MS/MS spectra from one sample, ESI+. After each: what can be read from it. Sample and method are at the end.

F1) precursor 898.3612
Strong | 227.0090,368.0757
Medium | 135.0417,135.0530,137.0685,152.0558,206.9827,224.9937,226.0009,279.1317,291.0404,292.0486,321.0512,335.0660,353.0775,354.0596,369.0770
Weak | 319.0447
Not annotated. Retention time: 70 s.

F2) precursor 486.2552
Strong | 84.0810 [C5H10N+],129.1023 [C6H13N2O+]
Medium | 70.0656 [C4H8N+],84.0447 [C4H6NO+],246.1814 [C11H24N3O3+],486.2554 [C21H36N5O8+ precursor]
Weak | 72.0811,116.0708,130.0864,147.1126,213.0884,240.1340,319.6826,369.1765,387.1895
The ion is C21H36N5O8+. Retention time: 73 s.

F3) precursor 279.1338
Strong | 116.0707 [C5H10NO2+],136.0758 [C8H10NO+ tyrosine immonium]
Medium | 70.0655 [C4H8N+ pyrrolinium (proline/pyrrolidine immonium)],119.0493 [C8H7O+],279.1337 [C14H19N2O4+ precursor]
Weak | 91.0542 [C7H7+ benzyl/tropylium],114.0553 [C5H8NO2+],117.0742,137.0793,147.0440 [C9H7O2+],262.1074 [C14H16NO4+ (NH3 lost)]
C14H18N2O4, seen as [M+H]+. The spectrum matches tyrosyl-proline, NC(Cc1ccc(O)cc1)C(=O)N1CCCC1C(=O)O (MSI level 2). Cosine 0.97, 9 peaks. Retention time: 74 s.

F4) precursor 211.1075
Strong | 70.0654 [C4H8N+],110.0714,141.1022 [C7H13N2O+ (C3H2O2 lost)]
Medium | 69.0701 [C5H9+],84.0809 [C5H10N+],85.0398 [C3H5N2O+],86.0965 [C5H12N+],96.0808 [C6H10N+],98.0600 [C5H8NO+],113.0348 [C4H5N2O2+ (C6H10O lost)],113.1073 [C6H13N2+ (C4H2O3 lost)],156.0768,169.0973 [C8H13N2O2+ (C2H2O lost)],170.9142,188.9246,193.9301,195.1126,211.1079 [C10H15N2O3+ precursor]
The ion is C10H15N2O3+. Retention time: 75 s.

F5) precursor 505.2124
Strong | 86.0966 [C5H12N+],217.0822 [C8H13N2O5+],245.0768 [C9H13N2O6+],261.1445 [C11H21N2O5+]
Medium | 84.0445 [C4H6NO+],102.0551 [C4H8NO2+],130.0497 [C5H8NO3+],148.0605 [C5H10NO4+],181.0614 [C8H9N2O3+],199.0714 [C8H11N2O4+]
Weak | 70.0655,172.0606,197.1276,228.0513,246.0801,312.1545,358.1611
Likely formula C20H32N4O11 ([M+H]+, ion C20H33N4O11+). Retention time: 75 s.
Ranked candidates for C20H32N4O11 [M+H]+: CC(C)CC(NC(=O)C(CCC(=O)O)NC(=O)C(N)CC(=O)O)C(=O)NC(CCC(=O)O)C(=O)O (in silico): 16%; CCC(C)C(NC(=O)C(CCC(=O)O)NC(=O)C(N)CC(=O)O)C(=O)NC(CCC(=O)O)C(=O)O (in silico): 3%; not listed: 81%

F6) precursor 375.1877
Strong | 70.0654 [C4H8N+],84.0445 [C4H6NO+],86.0965 [C5H12N+],102.0550 [C4H8NO2+],132.1022 [C6H14NO2+],150.0584,181.0608 [C8H9N2O3+],181.0973 [C9H13N2O2+],226.0826 [C9H12N3O4+],294.1445 [C14H20N3O4+ (CH7NO3 lost)]
Medium | 72.0811 [C4H10N+],84.0809 [C5H10N+],87.0554 [C3H7N2O+],129.1021 [C6H13N2O+],209.0561,209.0921 [C10H13N2O3+],216.0979 [C8H14N3O4+],244.0929 [C9H14N3O5+]
Likely formula C15H26N4O7 ([M+H]+, ion C15H27N4O7+). Retention time: 76 s.

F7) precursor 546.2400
Strong | 70.0654 [C4H8N+],203.1026 [C8H15N2O4+],332.1451 [C13H22N3O7+]
Medium | 72.0810 [C4H10N+],86.0964 [C5H12N+],129.1023 [C6H13N2O+],157.0972 [C7H13N2O2+],185.0920 [C8H13N2O3+],187.1075 [C8H15N2O3+],235.0926 [C8H15N2O6+],245.0766 [C9H13N2O6+]
Weak | 84.0445,116.0707,199.0719,217.0818,227.0664 [C9H11N2O5+],314.1348 [C13H20N3O6+],333.1477
The ion is C22H36N5O11+. Another ion of the same compound would help confirm this. Retention time: 77 s.

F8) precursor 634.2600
Strong | 84.0445 [C4H6NO+],86.0966 [C5H12N+],102.0550 [C4H8NO2+],227.0660 [C9H11N2O5+]
Medium | 130.0499 [C5H8NO3+],147.0770 [C5H11N2O3+],148.0608 [C5H10NO4+],181.0607 [C8H9N2O3+],197.1281 [C10H17N2O2+],199.0715 [C8H11N2O4+],215.1403,217.0818 [C8H13N2O5+],243.1342 [C11H19N2O4+],245.0759,261.1444 [C11H21N2O5+],328.1135,356.1098 [C14H18N3O8+],374.1198 [C14H20N3O9+]
Likely formula C25H39N5O14 ([M+H]+, ion C25H40N5O14+). Class: Polypeptides. Retention time: 77 s.
Ranked candidates for C25H39N5O14 [M+H]+: CC(C)CC(NC(=O)C(CCC(=O)O)NC(=O)C(CC(=O)O)NC(=O)C(N)CCC(=O)O)C(=O)NC(CCC(=O)O)C(=O)O (in silico): 12%; CC(C)CC(NC(=O)C(CCC(=O)O)NC(=O)C(CCC(=O)O)NC(=O)C(CCC(=O)O)NC(=O)C(N)CC(=O)O)C(=O)O: 4%; not listed: 84%

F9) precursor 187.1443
Strong | 86.0966 [C5H12N+],128.1070 [C7H14NO+ (C2H5NO lost)],145.1336 [C7H17N2O+ (C2H2O lost)],146.0601
Medium | 70.0655 [C4H8N+],88.0217,118.0651,144.0808,170.0628,187.1442 [C9H19N2O2+ precursor]
Weak | 72.0446 [C3H6NO+],84.0445 [C4H6NO+],143.0732
Putatively N-(5-acetamidopentyl)acetamide (C9H18N2O2, [M+H]+): CC(=O)NCCCCCNC(C)=O. Retention time: 78 s.

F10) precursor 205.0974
Strong | 146.0601 [C9H8NO+ (C2H5NO lost)],188.0707 [C11H10NO2+ (NH3 lost)]
Medium | 118.0651 [C8H8N+ (C3H5NO2 lost)],132.0809 [C9H10N+ (C2H3NO2 lost)],144.0809 [C10H10N+ (CH3NO2 lost)],159.0917 [C10H11N2+ (CH2O2 lost)],189.0743
Weak | 85.0287,147.0636,170.0601 [C11H8NO+ (H2O + NH3 lost)]
Putatively Tryptophan (C11H12N2O2, [M+H]+): NC(Cc1c[nH]c2ccccc12)C(=O)O Alternative with the same formula: O=C(O)CNCc1c[nH]c2ccccc12. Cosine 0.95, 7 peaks. Retention time: 79 s.

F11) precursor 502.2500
Strong | 70.0654 [C4H8N+],187.1078 [C8H15N2O3+]
Medium | 72.0811 [C4H10N+],188.1109,199.0713 [C8H11N2O4+],298.1388 [C13H20N3O5+]
Weak | 171.0763,217.0822
Likely formula C21H35N5O9 ([M+H]+, ion C21H36N5O9+). Class: Polypeptides. Retention time: 80 s.

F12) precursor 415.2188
Strong | 70.0654 [C4H8N+],127.0866 [C6H11N2O+],155.0815 [C7H11N2O2+]
Medium | 84.0445 [C4H6NO+],84.0807 [C5H10N+],86.0966 [C5H12N+],101.0709 [C4H9N2O+],110.0713 [C5H8N3+],113.0598 [C6H9O2+],116.0705 [C5H10NO2+],129.1022 [C6H13N2O+],131.0815 [C5H11N2O2+],214.7812,228.1342 [C10H18N3O3+],245.1071,285.1546 [C12H21N4O4+],369.7421
Weak | 336.2471
Likely formula C18H30N4O7 ([M+H]+, ion C18H31N4O7+). Retention time: 81 s.

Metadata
Organism or sample type: Escherichia coli
Acquired on: Q Exactive
Preparation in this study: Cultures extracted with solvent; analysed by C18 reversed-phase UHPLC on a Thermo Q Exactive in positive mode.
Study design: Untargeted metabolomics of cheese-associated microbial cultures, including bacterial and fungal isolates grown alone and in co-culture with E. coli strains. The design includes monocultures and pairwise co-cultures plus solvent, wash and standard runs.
Method: C18 RP-UHPLC positive, Q Exactive
Project: cheese cultures - Jan 2018
Keywords: cheese, bacteria, fungi, untargeted
